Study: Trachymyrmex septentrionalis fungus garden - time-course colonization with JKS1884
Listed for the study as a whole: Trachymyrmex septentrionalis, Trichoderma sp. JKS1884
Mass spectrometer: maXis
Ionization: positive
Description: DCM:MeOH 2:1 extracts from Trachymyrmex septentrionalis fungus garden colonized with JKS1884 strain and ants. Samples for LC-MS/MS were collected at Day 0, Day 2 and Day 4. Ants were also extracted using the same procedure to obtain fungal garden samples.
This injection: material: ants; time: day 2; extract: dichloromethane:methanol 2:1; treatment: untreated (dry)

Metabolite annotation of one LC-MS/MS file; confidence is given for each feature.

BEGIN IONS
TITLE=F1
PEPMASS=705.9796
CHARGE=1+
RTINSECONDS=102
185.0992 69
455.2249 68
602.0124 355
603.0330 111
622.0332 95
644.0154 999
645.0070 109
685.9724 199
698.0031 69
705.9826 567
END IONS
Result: Ion C19H22FKNO20S2+; neutral C19H22FNO20S2, RDBE 9; structure open.
Assigned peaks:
  m/z 603.0330 C19H20FO19S+
  m/z 622.0332 C19H21KNO20+ (loss of HFS2)
  m/z 644.0154 C19H22FKO19S+•
  m/z 645.0070 C18H21FKNO19S+•
  m/z 685.9724 C19H21KNO20S2+ (loss of HF)
  m/z 705.9826 precursor

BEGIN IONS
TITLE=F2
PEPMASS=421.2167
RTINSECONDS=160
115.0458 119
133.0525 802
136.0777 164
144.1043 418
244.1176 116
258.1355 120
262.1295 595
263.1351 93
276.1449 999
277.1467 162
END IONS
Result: Not annotated.

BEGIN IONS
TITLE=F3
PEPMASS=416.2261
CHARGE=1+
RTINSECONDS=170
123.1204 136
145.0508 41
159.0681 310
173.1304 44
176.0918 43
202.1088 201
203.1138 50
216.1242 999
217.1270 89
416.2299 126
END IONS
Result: Ion C20H34NO8+, likely [M+H]+ of C20H33NO8; structure open.
Assigned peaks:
  m/z 145.0508 C6H9O4+
  m/z 159.0681 C10H9NO+•
  m/z 176.0918 C7H14NO4+
  m/z 202.1088 C9H16NO4+
  m/z 216.1242 C10H18NO4+
  m/z 416.2299 precursor
Candidates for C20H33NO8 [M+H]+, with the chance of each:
  COC(=O)CCC(=O)OCCN1C(C)(C)CC(OC(=O)CCC(=O)O)CC1(C)C (in silico) 0.17
  not listed 0.83

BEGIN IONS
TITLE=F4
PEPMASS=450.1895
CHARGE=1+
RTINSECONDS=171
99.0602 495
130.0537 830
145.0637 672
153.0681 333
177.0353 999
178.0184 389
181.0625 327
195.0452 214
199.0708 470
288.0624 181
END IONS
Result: Ion C18H32N3O8S+, likely [M+H]+ of C18H31N3O8S; structure open. Class: Carboxylic acids and derivatives.
Assigned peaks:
  m/z 130.0537 C8H6N2+•
  m/z 145.0637 C8H7N3+•
  m/z 178.0184 C5H8NO4S+
  m/z 181.0625 C8H9N2O3+

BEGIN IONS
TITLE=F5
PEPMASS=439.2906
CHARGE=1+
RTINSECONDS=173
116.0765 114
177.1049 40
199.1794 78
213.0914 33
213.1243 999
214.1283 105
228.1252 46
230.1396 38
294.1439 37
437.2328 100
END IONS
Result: Ion C22H39N4O5+, likely [M+H]+ of C22H38N4O5; structure open. Class: Polypeptides.
Assigned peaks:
  m/z 213.1243 C10H17N2O3+
  m/z 228.1252 C11H18NO4+
Candidates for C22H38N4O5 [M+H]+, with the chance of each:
  CCC(C)C(N)C(=O)NC(CC(C)C)C(=O)N1CCCC1C(=O)N1CCCC1C(=O)O 0.15
  CCC(C)C(NC(=O)C(N)CC(C)C)C(=O)N1CCCC1C(=O)N1CCCC1C(=O)O (in silico) 0.06
  CC(C)CC(N)C(=O)NC(CC(C)C)C(=O)N1CCCC1C(=O)N1CCCC1C(=O)O (in silico) 0.05
  CCC(C)C(N)C(=O)NC(C(=O)N1CCCC1C(=O)N1CCCC1C(=O)O)C(C)CC (in silico) 0.04
  not listed 0.70

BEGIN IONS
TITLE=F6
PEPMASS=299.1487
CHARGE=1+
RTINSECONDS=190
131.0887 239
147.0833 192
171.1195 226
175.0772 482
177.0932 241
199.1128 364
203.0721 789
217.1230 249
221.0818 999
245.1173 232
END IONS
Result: [M+H]+ of Hydroheptilidic-acid (C15H22O6); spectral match. C1CC(C(C)C)C(C=C(CO)C(=O)O)C2C(=O)OCC12O. (Lipids and lipid-like molecules / Prenol lipids).
Assigned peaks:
  m/z 199.1128 C14H15O+
  m/z 203.0721 C12H11O3+ (loss of C3H12O3)
  m/z 217.1230 C14H17O2+ (loss of CH6O4)
  m/z 221.0818 C12H13O4+ (loss of C3H10O2)
  m/z 245.1173 C15H17O3+ (loss of 3 H2O)

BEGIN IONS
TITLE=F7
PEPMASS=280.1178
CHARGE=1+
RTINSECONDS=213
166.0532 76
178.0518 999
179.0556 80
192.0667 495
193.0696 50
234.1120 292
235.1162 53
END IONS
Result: Ion C14H18NO5+, likely [M+H]+ of C14H17NO5; structure open. Class: Carboxylic acids and derivatives.
Assigned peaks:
  m/z 178.0518 C9H8NO3+
  m/z 192.0667 C10H10NO3+ (loss of C4H8O2)
Candidates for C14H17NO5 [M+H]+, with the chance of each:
  CC(C)CC(C(=O)O)N1Cc2c(O)cc(O)cc2C1=O (in silico) 0.22
  not listed 0.78

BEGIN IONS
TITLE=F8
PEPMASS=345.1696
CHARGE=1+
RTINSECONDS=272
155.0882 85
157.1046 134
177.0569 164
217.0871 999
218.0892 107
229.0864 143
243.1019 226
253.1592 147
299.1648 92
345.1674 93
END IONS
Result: Ion C20H25O5+, likely [M+H]+ of C20H24O5; structure open.
Assigned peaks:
  m/z 217.0871 C13H13O3+
  m/z 229.0864 C14H13O3+
  m/z 243.1019 C15H15O3+
  m/z 253.1592 C18H21O+ (loss of C2H4O4)
  m/z 299.1648 C19H23O3+ (loss of CH2O2)
  m/z 345.1674 precursor
Candidates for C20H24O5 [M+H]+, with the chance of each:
  CC(C(=O)O)c1ccc2c(c1)C(=O)CC1C(C)(C(=O)O)CCCC21C (in silico) 0.19
  CC1(C(=O)O)CCCC2(C)C3=C(CCC12)C(=O)C1=C(CC3)C(=O)OC1 0.05
  not listed 0.76

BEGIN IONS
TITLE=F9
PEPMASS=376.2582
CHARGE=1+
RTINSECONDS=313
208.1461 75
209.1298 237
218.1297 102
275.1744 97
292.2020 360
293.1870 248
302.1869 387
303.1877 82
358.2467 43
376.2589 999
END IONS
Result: Composition C21H34N3O3+; not identified further. Class: Benzene and substituted derivatives.
Assigned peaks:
  m/z 208.1461 C11H18N3O+
  m/z 209.1298 C11H17N2O2+
  m/z 218.1297 C12H16N3O+
  m/z 292.2020 C16H26N3O2+ (loss of C5H8O)
  m/z 293.1870 C16H25N2O3+ (loss of C5H9N)
  m/z 302.1869 C17H24N3O2+ (loss of C4H10O)
  m/z 376.2589 precursor

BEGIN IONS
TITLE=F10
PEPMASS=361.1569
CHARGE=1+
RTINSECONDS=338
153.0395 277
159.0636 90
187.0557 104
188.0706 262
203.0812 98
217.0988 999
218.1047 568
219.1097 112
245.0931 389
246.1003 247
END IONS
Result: C19H24N2O3S, [M+H]+: Fusaperazine E or an isomer (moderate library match). CSC1C(=O)N(C)C(=Cc2ccc(OCC=C(C)C)cc2)C(=O)N1C. Belongs to Carboxylic acids and derivatives.
Assigned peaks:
  m/z 188.0706 C11H10NO2+
  m/z 217.0988 C12H13N2O2+
  m/z 218.1047 C12H14N2O2+•
  m/z 245.0931 C13H13N2O3+
  m/z 246.1003 C13H14N2O3+•

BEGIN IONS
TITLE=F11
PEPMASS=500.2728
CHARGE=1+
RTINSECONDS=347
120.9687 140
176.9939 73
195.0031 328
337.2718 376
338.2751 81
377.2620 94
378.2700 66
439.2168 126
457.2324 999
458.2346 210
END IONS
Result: Composition C23H44NNaO7P+; not identified further. Class: Glycerophospholipids.
Assigned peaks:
  m/z 120.9687 C2H2O4P+
  m/z 176.9939 C3H7NaO5P+
  m/z 195.0031 C3H9NaO6P+
  m/z 337.2718 C19H38NaO3+
  m/z 457.2324 C21H39NaO7P+ (loss of C2H5N)

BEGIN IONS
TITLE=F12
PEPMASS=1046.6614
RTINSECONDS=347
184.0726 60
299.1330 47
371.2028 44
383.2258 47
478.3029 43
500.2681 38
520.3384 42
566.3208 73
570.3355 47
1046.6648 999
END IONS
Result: Not annotated.

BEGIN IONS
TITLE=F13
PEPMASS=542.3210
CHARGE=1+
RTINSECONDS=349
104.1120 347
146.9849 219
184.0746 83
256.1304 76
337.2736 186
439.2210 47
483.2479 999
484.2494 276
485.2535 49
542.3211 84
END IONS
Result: Ion C26H50NNaO7P+, likely [M+Na]+ of C26H50NO7P; structure open.
Assigned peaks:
  m/z 146.9849 C4H4O4P+
  m/z 483.2479 C23H41NaO7P+ (loss of C3H9N)
  m/z 542.3211 precursor

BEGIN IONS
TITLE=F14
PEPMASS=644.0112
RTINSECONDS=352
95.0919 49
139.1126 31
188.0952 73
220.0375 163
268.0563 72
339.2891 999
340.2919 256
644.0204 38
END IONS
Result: No confident match or formula.

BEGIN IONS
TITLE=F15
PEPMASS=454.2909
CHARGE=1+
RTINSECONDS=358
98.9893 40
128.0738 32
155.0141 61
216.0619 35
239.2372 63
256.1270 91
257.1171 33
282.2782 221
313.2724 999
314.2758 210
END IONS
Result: Fragments are those of a lysophosphatidylethanolamine. Mass fits LPE 16:0, C21H44NO7P, as [M+H]+. The spectrum gives chain length, not branching or attachment site.
Assigned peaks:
  m/z 239.2372 C16H31O+

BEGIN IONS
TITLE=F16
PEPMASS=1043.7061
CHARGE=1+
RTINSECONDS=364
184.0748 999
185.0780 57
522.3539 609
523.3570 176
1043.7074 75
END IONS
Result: Composition C52H105N2O14P2+; not identified further. Class: Glycerophospholipids.
Assigned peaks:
  m/z 184.0748 C5H15NO4P+
  m/z 1043.7074 precursor

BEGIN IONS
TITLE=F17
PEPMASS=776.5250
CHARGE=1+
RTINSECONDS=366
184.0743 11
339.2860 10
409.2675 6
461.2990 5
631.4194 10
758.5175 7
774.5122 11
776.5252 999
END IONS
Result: [M+H]+ of PC 36:7, C44H74NO8P (rule-based lipid annotation). Only the total of carbons and double bonds is known.
Assigned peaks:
  m/z 184.0743 C5H15NO4P+
  m/z 758.5175 C44H73NO7P+ (loss of H2O)
  m/z 776.5252 precursor

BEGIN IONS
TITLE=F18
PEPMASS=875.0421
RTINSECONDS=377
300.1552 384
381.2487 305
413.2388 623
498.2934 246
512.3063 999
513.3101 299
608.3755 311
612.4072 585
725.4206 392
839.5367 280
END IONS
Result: Unknown.

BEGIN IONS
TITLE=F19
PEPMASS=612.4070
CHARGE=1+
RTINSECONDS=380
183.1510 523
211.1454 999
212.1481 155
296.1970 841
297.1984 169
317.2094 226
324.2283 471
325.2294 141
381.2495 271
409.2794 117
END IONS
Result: Composition C29H54N7O7+; not identified further.
Assigned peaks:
  m/z 183.1510 C10H19N2O+
  m/z 211.1454 C11H19N2O2+
  m/z 409.2794 C16H37N6O6+

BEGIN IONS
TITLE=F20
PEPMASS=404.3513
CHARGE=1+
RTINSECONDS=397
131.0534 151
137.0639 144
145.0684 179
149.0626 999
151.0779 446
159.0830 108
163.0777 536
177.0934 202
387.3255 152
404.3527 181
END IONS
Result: Level 4: C26H46NO2+.
Assigned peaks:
  m/z 387.3255 C26H43O2+ (loss of NH3)
  m/z 404.3527 precursor

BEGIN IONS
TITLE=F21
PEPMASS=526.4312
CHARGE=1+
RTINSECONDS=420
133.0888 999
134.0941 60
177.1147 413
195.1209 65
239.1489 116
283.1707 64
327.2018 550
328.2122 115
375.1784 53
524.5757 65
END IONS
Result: Composition C27H60NO8+; not identified further. Class: Organooxygen compounds.
Assigned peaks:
  m/z 239.1489 C10H23O6+
  m/z 327.2018 C14H31O8+

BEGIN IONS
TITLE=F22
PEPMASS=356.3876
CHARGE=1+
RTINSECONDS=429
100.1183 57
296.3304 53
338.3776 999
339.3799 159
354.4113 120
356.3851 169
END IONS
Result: Ion C23H50NO+, likely [M+H]+ of C23H49NO; structure open.
Assigned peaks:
  m/z 338.3776 C23H48N+ (loss of H2O)

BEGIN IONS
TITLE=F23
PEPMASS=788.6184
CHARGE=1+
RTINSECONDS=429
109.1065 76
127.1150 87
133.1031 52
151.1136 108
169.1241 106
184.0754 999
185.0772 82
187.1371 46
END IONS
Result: Fragments are those of a phosphatidylcholine. Mass fits PC 36:1, C44H86NO8P, as [M+H]+.
Assigned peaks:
  m/z 151.1136 C10H15O+
  m/z 169.1241 C10H17O2+

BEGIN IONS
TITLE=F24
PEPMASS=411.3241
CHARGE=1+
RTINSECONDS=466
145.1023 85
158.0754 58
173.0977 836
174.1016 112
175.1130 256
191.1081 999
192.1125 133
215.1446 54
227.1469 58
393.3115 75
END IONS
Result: Ion C28H43O2+, likely [M+H]+ of C28H42O2; structure open.
Assigned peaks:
  m/z 145.1023 C11H13+
  m/z 173.0977 C12H13O+
  m/z 175.1130 C12H15O+
  m/z 191.1081 C12H15O2+
  m/z 215.1446 C15H19O+
Candidates, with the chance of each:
  C=C(CCC(C)C1CCC2C3=C(CCC21C)C1(C)CCC(O)CC1=CC3=O)C(C)C as [M+H]+ (in silico) 0.18
  Ergosterol peroxide, CC(C)C(C)C=CC(C)C1CCC2C1(C)CCC1C23C=CC2(CC(O)CCC12C)OO3 as [M+H-H2O]+ 0.13
  not listed 0.69

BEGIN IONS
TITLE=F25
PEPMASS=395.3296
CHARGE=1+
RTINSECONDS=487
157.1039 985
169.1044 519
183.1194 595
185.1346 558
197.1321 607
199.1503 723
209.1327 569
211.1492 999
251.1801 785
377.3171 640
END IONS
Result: Composition C28H43O+; not identified further.
Assigned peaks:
  m/z 185.1346 C14H17+
  m/z 199.1503 C15H19+
  m/z 209.1327 C16H17+
  m/z 211.1492 C16H19+
  m/z 251.1801 C19H23+
Candidates, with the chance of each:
  Cerevisterol, CC(C)C(C)C=CC(C)C1CCC2C3=CC(O)C4(O)CC(O)CCC4(C)C3CCC21C as [M+H-2H2O]+ 0.21
  ergosta-5,7,22,24(28)-tetraen-3beta-ol, C=C(C=CC(C)C1CCC2C3=CC=C4CC(O)CCC4(C)C3CCC21C)C(C)C as [M+H]+ 0.14
  2beta,3beta,12alpha-trihydroxyergosta-7,22-diene, CC(C)C(C)C=CC(C)C1CCC2C3=CCC4CC(O)C(O)CC4(C)C3CC(O)C21C as [M+H-2H2O]+ 0.06
  not listed 0.59

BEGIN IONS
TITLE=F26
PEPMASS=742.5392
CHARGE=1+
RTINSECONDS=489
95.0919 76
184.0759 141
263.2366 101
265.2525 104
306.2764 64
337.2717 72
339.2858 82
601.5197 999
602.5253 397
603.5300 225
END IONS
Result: Composition C41H77NO8P+; not identified further. Class: Glycerophospholipids.
Assigned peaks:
  m/z 184.0759 C12H10NO+
  m/z 263.2366 C18H31O+
  m/z 265.2525 C18H33O+
  m/z 601.5197 C39H69O4+

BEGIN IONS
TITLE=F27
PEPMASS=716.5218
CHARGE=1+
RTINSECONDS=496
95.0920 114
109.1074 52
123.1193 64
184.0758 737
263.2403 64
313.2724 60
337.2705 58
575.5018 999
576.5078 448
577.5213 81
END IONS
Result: Composition C39H75NO8P+; not identified further. Class: Glycerophospholipids.
Assigned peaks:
  m/z 184.0758 C12H10NO+
  m/z 577.5213 C37H69O4+

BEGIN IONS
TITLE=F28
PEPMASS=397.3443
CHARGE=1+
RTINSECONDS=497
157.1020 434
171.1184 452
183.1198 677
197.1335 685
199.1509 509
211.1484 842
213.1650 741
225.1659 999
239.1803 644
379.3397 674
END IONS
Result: Composition C28H45O+; not identified further. Class: Steroids and steroid derivatives.
Assigned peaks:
  m/z 157.1020 C12H13+
  m/z 171.1184 C13H15+
  m/z 197.1335 C15H17+
  m/z 211.1484 C16H19+
  m/z 213.1650 C16H21+
  m/z 225.1659 C17H21+
  m/z 239.1803 C18H23+
  m/z 379.3397 C28H43+ (loss of H2O)

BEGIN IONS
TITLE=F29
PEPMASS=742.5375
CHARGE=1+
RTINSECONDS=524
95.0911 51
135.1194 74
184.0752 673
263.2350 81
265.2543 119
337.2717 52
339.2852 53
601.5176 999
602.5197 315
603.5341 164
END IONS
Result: Composition C41H77NO8P+; not identified further. Class: Glycerophospholipids.
Assigned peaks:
  m/z 184.0752 C5H15NO4P+
  m/z 265.2543 C18H33O+
  m/z 603.5341 C39H71O4+

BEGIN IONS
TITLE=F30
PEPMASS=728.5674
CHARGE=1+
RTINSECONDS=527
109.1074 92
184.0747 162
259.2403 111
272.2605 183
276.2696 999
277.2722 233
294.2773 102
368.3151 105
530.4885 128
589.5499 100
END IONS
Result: Lipid HexCer 35:2;O3 (C41H77NO9, [M+H]+); chains and positions are not fixed.
Assigned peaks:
  m/z 184.0747 C9H12O4+•
  m/z 272.2605 C16H34NO2+
  m/z 276.2696 C19H34N+
  m/z 530.4885 C39H62+•
  m/z 589.5499 C38H71NO3+•

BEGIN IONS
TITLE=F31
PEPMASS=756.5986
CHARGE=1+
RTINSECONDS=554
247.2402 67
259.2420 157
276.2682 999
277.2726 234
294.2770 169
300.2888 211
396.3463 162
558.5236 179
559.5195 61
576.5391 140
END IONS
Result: Ion C43H82NO9+, likely [M+H]+ of C43H81NO9; structure open.
Assigned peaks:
  m/z 259.2420 C19H31+
  m/z 276.2682 C19H34N+
  m/z 576.5391 C37H70NO3+

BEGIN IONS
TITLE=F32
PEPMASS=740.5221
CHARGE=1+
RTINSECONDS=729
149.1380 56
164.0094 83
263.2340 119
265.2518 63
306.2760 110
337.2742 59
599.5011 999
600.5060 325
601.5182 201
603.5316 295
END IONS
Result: Lipid: PE 36:4 (C41H74NO8P, [M+H]+).
Assigned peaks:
  m/z 337.2742 C21H37O3+
  m/z 601.5182 C39H69O4+
